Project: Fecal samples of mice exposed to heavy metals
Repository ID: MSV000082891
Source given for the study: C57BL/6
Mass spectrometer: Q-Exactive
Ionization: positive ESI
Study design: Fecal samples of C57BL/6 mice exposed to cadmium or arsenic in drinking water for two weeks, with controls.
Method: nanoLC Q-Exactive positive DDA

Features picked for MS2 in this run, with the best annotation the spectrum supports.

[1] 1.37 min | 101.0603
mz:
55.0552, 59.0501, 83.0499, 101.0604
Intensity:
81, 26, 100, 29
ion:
C4H7+, C3H7O+, C5H7O+, C5H9O2+ (precursor)
C5H9O2+; most likely C5H8O2 as [M+H]+. No structure assigned. Class: Lactones. Confidence 0.96.
Candidates for C5H8O2 [M+H]+, with the chance of each: 5-valerolactone, O=C1CCCCO1 47% | pent-2-enoic acid, CCC=CC(=O)O 9% | 4-ethyloxetan-2-one, CCC1CC(=O)O1 5% | not listed 39%

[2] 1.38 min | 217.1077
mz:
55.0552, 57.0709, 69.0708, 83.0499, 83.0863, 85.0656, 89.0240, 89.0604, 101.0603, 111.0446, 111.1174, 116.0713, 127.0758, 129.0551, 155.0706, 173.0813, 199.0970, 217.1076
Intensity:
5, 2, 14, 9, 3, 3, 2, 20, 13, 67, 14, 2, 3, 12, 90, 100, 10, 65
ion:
C4H7+, -, C5H9+, C5H7O+, -, -, -, C4H9O2+, C5H9O2+, C6H7O2+, C8H15+, -, -, C6H9O3+, C8H11O3+, C8H13O4+, C10H15O4+, C10H17O5+ (precursor)
Ion formula C10H17O5+; adduct and structure open. Confidence 0.93.

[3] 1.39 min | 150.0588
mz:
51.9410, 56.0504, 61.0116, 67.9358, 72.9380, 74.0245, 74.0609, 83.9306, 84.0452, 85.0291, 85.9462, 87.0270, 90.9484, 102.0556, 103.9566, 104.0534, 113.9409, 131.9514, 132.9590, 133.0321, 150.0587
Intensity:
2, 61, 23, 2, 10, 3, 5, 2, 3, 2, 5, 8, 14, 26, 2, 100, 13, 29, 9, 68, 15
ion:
-, C3H6N+, C2H5S+, -, -, C2H4NO2+, C3H8NO+, -, C4H6NO+, C4H5O2+, -, C4H7S+, -, C4H8NO2+, -, C4H10NS+, -, -, -, C5H9O2S+, C5H12NO2S+ (precursor)
[M+H]+, C5H11NO2S, CSCCC(N)C(=O)O, Methionine [level 2]

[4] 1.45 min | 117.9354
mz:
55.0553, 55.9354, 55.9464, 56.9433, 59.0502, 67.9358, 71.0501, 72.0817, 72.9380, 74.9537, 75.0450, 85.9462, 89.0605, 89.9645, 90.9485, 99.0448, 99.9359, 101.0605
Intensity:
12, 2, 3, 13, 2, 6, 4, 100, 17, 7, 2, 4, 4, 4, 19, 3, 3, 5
No annotation.

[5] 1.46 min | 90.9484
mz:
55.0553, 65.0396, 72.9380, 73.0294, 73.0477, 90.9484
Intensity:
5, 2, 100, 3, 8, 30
No confident match or formula.

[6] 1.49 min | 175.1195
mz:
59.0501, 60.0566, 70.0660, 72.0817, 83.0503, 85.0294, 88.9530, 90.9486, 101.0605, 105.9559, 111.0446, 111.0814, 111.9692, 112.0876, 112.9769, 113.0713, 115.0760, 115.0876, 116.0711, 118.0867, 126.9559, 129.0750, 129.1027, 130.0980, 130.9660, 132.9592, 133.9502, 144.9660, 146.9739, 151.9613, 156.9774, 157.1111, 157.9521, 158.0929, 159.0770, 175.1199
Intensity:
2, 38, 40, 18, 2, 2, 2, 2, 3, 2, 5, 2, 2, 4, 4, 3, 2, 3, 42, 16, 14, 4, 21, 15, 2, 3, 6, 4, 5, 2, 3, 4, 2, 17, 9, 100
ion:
-, -, C4H8N+, C4H10N+, -, -, -, -, -, -, -, -, -, C5H10N3+, -, C5H9N2O+, -, C5H11N2O+, C5H10NO2+, -, -, -, -, C5H12N3O+, -, -, -, -, -, -, -, -, -, C6H12N3O2+, -, C6H15N4O2+ (precursor)
Level 3: C6H14N4O2 | [M+H]+ | Arginine or isomer | N=C(N)NCCCC(N)C(=O)O

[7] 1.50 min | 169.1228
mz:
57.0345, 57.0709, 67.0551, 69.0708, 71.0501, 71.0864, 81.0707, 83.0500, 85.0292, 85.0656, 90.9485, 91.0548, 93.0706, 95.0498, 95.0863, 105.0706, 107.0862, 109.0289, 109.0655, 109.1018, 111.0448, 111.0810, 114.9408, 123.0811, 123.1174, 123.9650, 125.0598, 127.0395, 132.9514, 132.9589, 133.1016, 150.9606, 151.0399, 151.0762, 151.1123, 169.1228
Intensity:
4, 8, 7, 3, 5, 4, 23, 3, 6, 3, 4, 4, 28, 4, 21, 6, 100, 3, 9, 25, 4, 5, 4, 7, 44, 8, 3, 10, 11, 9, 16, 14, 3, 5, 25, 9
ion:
-, C4H9+, C5H7+, -, C4H7O+, -, C6H9+, -, C4H5O2+, -, -, C7H7+, C7H9+, C6H7O+, C7H11+, C8H9+, C8H11+, -, C7H9O+, C8H13+, -, C7H11O+, -, C8H11O+, C9H15+, -, -, -, -, -, C10H13+, -, -, -, C10H15O+, C10H17O2+ (precursor)
C10H17O2+; most likely C10H16O2 as [M+H]+. No structure assigned. Confidence 0.98.

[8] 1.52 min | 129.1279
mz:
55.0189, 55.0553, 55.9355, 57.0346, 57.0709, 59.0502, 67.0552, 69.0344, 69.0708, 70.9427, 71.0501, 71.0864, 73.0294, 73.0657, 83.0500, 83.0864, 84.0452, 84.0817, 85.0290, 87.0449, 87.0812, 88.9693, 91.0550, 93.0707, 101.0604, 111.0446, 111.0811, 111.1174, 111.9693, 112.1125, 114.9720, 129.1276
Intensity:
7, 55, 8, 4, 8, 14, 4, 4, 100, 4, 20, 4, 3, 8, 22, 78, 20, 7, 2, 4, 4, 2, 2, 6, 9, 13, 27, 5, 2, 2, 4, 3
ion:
-, C4H7+, -, -, C4H9+, C3H7O+, -, -, C5H9+, -, C4H7O+, C5H11+, -, C4H9O+, -, C6H11+, -, -, -, -, -, -, -, -, -, -, -, C8H15+, -, -, -, C8H17O+ (precursor)
C8H17O+; most likely C8H16O as [M+H]+. No structure assigned. Confidence 0.96.
Candidates for C8H16O [M+H]+, with the chance of each: 1-Octen-3-ol, C=CC(O)CCCCC 11% | 3,4-dimethylhexanal, CCC(C)C(C)CC=O 3% | not listed 86%

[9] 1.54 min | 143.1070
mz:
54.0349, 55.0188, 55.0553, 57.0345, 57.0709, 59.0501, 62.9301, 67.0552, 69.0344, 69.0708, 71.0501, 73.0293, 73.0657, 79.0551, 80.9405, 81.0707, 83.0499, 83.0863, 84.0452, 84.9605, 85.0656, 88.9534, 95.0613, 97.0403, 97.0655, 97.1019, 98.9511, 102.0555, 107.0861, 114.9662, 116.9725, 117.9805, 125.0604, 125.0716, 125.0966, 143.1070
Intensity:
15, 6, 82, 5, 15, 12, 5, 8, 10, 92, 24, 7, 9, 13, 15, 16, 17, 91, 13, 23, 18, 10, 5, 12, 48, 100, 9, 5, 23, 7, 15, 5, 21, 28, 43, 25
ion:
-, C3H3O+, C4H7+, C3H5O+, C4H9+, C3H7O+, -, C5H7+, C4H5O+, C5H9+, C4H7O+, C3H5O2+, C4H9O+, C6H7+, -, C6H9+, C5H7O+, C6H11+, -, -, C5H9O+, -, -, -, C6H9O+, C7H13+, -, -, C8H11+, -, -, -, -, -, C8H13O+, C8H15O2+ (precursor)
C8H15O2+; most likely C8H14O2 as [M+H]+. No structure assigned. Confidence 0.84.

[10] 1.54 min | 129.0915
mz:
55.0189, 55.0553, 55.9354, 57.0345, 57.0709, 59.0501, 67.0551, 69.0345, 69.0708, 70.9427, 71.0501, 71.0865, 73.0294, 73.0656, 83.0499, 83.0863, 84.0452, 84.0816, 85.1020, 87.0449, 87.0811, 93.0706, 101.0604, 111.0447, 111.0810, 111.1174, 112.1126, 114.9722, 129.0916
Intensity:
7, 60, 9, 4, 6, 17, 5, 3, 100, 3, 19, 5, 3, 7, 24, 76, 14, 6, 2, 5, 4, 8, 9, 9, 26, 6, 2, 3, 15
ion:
C3H3O+, C4H7+, -, -, C4H9+, C3H7O+, C5H7+, -, C5H9+, -, C4H7O+, C5H11+, -, C4H9O+, C5H7O+, C6H11+, -, -, -, C4H7O2+, C5H11O+, C7H9+, C5H9O2+, -, C7H11O+, -, -, -, C7H13O2+ (precursor)
C7H13O2+; most likely C7H12O2 as [M+H]+. No structure assigned. Confidence 0.90.

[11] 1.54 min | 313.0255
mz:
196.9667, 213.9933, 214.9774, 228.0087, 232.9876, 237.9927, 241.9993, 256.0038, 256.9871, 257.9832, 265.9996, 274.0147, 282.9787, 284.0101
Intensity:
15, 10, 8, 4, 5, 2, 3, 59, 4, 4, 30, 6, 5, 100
Not annotated.

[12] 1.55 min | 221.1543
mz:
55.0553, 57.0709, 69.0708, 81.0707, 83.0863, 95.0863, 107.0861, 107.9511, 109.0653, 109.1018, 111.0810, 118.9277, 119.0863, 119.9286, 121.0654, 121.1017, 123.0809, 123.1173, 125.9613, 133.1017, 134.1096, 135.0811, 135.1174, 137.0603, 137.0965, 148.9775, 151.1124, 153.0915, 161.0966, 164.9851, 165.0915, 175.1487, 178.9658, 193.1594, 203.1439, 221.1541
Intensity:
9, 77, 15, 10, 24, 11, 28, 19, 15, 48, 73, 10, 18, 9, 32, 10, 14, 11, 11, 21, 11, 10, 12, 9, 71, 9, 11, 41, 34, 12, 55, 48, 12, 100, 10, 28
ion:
C4H7+, C4H9+, C5H9+, C6H9+, C6H11+, C7H11+, C8H11+, -, C7H9O+, C8H13+, C7H11O+, -, C9H11+, -, C8H9O+, C9H13+, C8H11O+, C9H15+, -, C10H13+, C10H14+•, C9H11O+, C10H15+, C8H9O2+, C9H13O+, -, C10H15O+, C9H13O2+, C11H13O+, -, C10H13O2+, C13H19+, -, C13H21O+, C14H19O+, C14H21O2+ (precursor)
Ion formula C14H21O2+; adduct and structure open. Confidence 1.00.

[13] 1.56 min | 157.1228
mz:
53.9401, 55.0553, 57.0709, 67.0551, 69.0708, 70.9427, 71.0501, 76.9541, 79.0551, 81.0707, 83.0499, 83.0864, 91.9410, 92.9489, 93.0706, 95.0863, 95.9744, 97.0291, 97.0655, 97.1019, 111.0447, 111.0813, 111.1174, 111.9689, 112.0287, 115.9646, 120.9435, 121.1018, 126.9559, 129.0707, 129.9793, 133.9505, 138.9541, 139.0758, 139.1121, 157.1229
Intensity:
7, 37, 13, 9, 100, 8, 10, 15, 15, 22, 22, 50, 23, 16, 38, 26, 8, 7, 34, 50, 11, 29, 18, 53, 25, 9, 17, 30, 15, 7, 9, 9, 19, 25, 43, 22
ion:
-, C4H7+, C4H9+, C5H7+, C5H9+, -, C4H7O+, -, C6H7+, C6H9+, C5H7O+, C6H11+, -, -, C7H9+, C7H11+, -, -, C6H9O+, C7H13+, -, C7H11O+, C8H15+, -, -, -, -, C9H13+, -, -, -, -, -, -, C9H15O+, C9H17O2+ (precursor)
C9H17O2+; most likely C9H16O2 as [M+H]+. No structure assigned. Confidence 0.99.
Candidates for C9H16O2 [M+H]+, with the chance of each: Hept-trans-2-en-1-yl acetate, CCCCC=CCOC(C)=O 6% | hex-2-en-1-yl propanoate, CCCC=CCOC(=O)CC 5% | Delta-nonalactone, CCCCC1CCCC(=O)O1 5% | Allyl hexanoate, C=CCOC(=O)CCCCC 3% | not listed 81%

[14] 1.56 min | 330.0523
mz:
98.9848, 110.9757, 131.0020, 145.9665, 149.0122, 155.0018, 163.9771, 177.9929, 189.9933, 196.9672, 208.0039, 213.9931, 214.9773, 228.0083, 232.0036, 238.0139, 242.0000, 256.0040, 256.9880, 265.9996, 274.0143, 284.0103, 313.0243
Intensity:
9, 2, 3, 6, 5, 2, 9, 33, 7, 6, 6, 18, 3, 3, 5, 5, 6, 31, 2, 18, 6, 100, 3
Unassigned.

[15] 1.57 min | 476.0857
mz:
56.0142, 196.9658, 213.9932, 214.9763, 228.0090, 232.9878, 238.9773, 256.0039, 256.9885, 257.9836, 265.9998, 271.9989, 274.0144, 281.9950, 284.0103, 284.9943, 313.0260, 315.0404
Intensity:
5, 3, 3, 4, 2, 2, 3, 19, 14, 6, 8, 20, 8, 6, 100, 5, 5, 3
Unassigned.

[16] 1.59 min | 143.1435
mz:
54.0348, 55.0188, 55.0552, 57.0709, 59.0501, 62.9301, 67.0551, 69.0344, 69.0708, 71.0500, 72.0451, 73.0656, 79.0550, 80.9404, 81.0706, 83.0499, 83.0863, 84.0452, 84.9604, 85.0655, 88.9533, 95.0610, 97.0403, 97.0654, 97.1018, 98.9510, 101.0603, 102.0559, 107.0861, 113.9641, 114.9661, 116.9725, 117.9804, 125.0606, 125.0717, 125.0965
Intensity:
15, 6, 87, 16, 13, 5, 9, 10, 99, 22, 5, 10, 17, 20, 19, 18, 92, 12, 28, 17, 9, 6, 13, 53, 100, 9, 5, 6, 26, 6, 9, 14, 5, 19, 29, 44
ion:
-, -, C4H7+, C4H9+, C3H7O+, -, C5H7+, -, C5H9+, C4H7O+, -, C4H9O+, -, -, C6H9+, -, C6H11+, -, -, C5H9O+, -, -, -, -, C7H13+, -, -, -, -, -, -, -, -, -, -, -
C9H19O+; most likely C9H18O as [M+H]+. No structure assigned. Confidence 0.99.

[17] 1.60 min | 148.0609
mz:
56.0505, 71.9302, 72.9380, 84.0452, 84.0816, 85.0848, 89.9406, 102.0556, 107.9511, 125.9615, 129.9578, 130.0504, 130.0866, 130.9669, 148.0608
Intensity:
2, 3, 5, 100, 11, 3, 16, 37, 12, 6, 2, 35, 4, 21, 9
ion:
-, -, -, C4H6NO+, -, -, -, C4H8NO2+, -, -, -, C5H8NO3+, -, -, C5H10NO4+ (precursor)
glutamic acid, NC(CCC(=O)O)C(=O)O; C5H9NO4, [M+H]+. No standard was run. Confidence 0.91.
Candidates for C5H9NO4 [M+H]+, with the chance of each: glutamic acid, NC(CCC(=O)O)C(=O)O 91% | not listed 9%

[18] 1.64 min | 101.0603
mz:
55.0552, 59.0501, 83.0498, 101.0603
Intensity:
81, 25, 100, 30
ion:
C4H7+, C3H7O+, C5H7O+, C5H9O2+ (precursor)
Ion formula C5H9O2+; adduct and structure open. May be an in-source fragment. Confidence 1.00.
